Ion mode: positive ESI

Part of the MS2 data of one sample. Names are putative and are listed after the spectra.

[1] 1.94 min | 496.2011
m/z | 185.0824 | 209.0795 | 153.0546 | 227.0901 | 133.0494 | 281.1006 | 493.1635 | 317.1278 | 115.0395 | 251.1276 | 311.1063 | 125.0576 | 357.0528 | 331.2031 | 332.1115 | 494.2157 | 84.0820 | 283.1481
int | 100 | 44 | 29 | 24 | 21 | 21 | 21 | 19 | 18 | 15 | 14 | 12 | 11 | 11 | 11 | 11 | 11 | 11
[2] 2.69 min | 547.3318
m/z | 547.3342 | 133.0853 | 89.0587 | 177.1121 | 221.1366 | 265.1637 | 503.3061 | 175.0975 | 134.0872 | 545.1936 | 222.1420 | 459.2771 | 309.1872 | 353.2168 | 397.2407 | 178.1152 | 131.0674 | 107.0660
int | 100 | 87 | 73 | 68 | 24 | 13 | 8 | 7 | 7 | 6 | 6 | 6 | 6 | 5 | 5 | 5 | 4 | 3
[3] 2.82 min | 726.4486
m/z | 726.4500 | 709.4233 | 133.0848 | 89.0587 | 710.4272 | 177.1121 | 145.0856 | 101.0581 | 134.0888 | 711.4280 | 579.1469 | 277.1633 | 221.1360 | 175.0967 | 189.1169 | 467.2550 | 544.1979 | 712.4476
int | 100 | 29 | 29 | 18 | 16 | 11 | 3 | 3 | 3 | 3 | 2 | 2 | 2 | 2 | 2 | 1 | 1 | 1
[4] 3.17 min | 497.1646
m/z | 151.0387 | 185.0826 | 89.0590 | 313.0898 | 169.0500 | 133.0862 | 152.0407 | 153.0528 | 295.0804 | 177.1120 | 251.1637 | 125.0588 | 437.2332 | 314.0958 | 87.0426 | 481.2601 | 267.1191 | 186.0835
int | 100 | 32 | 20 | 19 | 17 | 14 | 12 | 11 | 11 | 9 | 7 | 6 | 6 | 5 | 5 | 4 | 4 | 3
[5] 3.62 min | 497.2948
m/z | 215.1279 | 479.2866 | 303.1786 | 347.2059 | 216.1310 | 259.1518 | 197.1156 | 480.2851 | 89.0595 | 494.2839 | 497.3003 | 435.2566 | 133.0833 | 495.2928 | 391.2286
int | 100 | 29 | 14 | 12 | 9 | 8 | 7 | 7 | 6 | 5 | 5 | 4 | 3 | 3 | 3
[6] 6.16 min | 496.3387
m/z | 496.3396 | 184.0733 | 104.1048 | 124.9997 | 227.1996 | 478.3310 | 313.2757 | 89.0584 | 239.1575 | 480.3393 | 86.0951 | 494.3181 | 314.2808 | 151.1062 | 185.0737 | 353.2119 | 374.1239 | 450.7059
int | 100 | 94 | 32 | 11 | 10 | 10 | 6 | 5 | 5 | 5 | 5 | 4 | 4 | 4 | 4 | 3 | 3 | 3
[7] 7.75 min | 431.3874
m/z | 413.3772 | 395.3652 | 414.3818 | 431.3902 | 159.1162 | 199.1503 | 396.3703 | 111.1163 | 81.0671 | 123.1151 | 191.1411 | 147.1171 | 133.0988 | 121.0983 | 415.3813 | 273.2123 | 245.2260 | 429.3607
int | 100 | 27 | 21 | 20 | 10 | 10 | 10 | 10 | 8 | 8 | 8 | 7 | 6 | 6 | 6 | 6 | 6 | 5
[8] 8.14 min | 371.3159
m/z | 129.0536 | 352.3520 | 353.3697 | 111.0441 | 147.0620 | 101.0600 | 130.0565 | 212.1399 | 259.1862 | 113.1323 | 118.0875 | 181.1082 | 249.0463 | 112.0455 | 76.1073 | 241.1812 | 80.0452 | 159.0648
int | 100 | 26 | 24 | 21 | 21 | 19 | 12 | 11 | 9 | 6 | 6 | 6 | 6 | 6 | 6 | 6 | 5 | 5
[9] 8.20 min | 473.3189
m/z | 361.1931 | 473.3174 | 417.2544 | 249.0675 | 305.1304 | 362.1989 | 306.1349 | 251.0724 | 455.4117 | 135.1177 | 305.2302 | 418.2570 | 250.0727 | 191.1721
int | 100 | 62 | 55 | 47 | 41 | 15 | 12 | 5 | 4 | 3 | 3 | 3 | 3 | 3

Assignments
1 (496.2011): The ion is C20H34NO13+.
Peak assignments: 357.0528 = C10H15NO13+•; 332.1115 = C17H18NO6+ (C3H16O7 lost); 251.1276 = C14H19O4+; 227.0901 = C11H15O5+; 209.0795 = C11H13O4+; 185.0824 = C12H11NO+•; 153.0546 = C8H9O3+; 133.0494 = C5H9O4+; 115.0395 = C5H7O3+
2 (547.3318): Level 3: related to the [M+H]+ ion of decaethylene glycol, OCCOCCOCCOCCOCCOCCOCCOCCOCCOCCO, with +C4H8O2 (+88.0524 Da). Ion C24H51O13+, neutral C24H50O13.
Peak assignments: 547.3342 = C24H51O13+ (precursor); 503.3061 = C22H47O12+ (C2H4O lost); 459.2771 = C20H43O11+ (C4H8O2 lost); 397.2407 = C18H37O9+ (C6H14O4 lost); 353.2168 = C16H33O8+ (C8H18O5 lost); 265.1637 = C12H25O6+; 221.1366 = C10H21O5+; 177.1121 = C8H17O4+; 133.0853 = C6H13O3+; 89.0587 = C4H9O2+
3 (726.4486): Level 4: C35H65N3O11 | [M+Na]+.
Peak assignments: 726.4500 = C35H65N3NaO11+ (precursor); 710.4272 = C35H63N2NaO11+•; 709.4233 = C35H62N2NaO11+ (NH3 lost); 467.2550 = C18H40N2NaO10+; 277.1633 = C13H25O6+; 177.1121 = C8H17O4+; 175.0967 = C8H15O4+; 145.0856 = C7H13O3+; 133.0848 = C6H13O3+; 89.0587 = C4H9O2+
4 (497.1646): Likely formula C23H28O12 ([M+H]+, ion C23H29O12+). Likely class: Tannins.
Ranked candidates for C23H28O12 [M+H]+: COc1cc(C(=O)OCC2OC(Oc3cc(OC)c(OC)c(OC)c3)C(O)C(O)C2O)ccc1O 52%; other 48%
Peak assignments: 313.0898 = C14H17O8+ (C9H12O4 lost); 295.0804 = C14H15O7+; 251.1637 = C15H23O3+; 177.1120 = C8H17O4+; 151.0387 = C8H7O3+; 133.0862 = C6H13O3+; 125.0588 = C7H9O2+; 89.0590 = C4H9O2+
5 (497.2948): Likely formula C23H44O11 ([M+H]+, ion C23H45O11+).
Ranked candidates for C23H44O11 [M+H]+: O=C(O)CCCCCCCC(=O)OCCOCCOCCOCCOCCOCCOCCO (in silico) 17%; other 83%
Peak assignments: 435.2566 = C21H39O9+ (C2H6O2 lost); 347.2059 = C17H31O7+ (C6H14O4 lost); 303.1786 = C15H27O6+ (C8H18O5 lost); 215.1279 = C11H19O4+; 197.1156 = C11H17O3+; 89.0595 = C4H9O2+
6 (496.3387): The ion is C24H51NO7P+. Likely class: Glycerophospholipids.
Peak assignments: 496.3396 = C24H51NO7P+ (precursor); 227.1996 = C14H27O2+; 184.0733 = C5H15NO4P+; 124.9997 = C2H6O4P+; 86.0951 = C5H12N+
7 (431.3874): The ion is C29H51O2+.
Peak assignments: 431.3902 = C29H51O2+ (precursor); 413.3772 = C29H49O+ (H2O lost); 395.3652 = C29H47+ (2 H2O lost); 245.2260 = C18H29+ (C11H22O2 lost); 159.1162 = C12H15+; 147.1171 = C11H15+; 111.1163 = C8H15+
8 (371.3159): The ion is C22H43O4+.
Peak assignments: 159.0648 = C7H11O4+; 129.0536 = C6H9O3+; 113.1323 = C8H17+; 111.0441 = C6H7O2+; 101.0600 = C5H9O2+
9 (473.3189): Likely formula C29H45O3P ([M+H]+, ion C29H46O3P+). Likely class: Benzene and substituted derivatives.
Ranked candidates for C29H45O3P [M+H]+: CC(C)(C)c1ccc(OP(C)(=O)Oc2ccc(C(C)(C)C)cc2C(C)(C)C)c(C(C)(C)C)c1 25%; bis(2,4-ditert-butylphenyl) methyl phosphite, COP(Oc1ccc(C(C)(C)C)cc1C(C)(C)C)Oc1ccc(C(C)(C)C)cc1C(C)(C)C 14%; Cc1cc(C(C)(C)C)c(OP(O)Oc2ccc(C(C)(C)C)cc2C(C)(C)C)c(C(C)(C)C)c1 11%; other 50%
Peak assignments: 473.3174 = C29H46O3P+ (precursor); 417.2544 = C25H38O3P+ (C4H8 lost); 361.1931 = C21H30O3P+ (C8H16 lost); 305.1304 = C17H22O3P+ (C12H24 lost); 249.0675 = C13H14O3P+
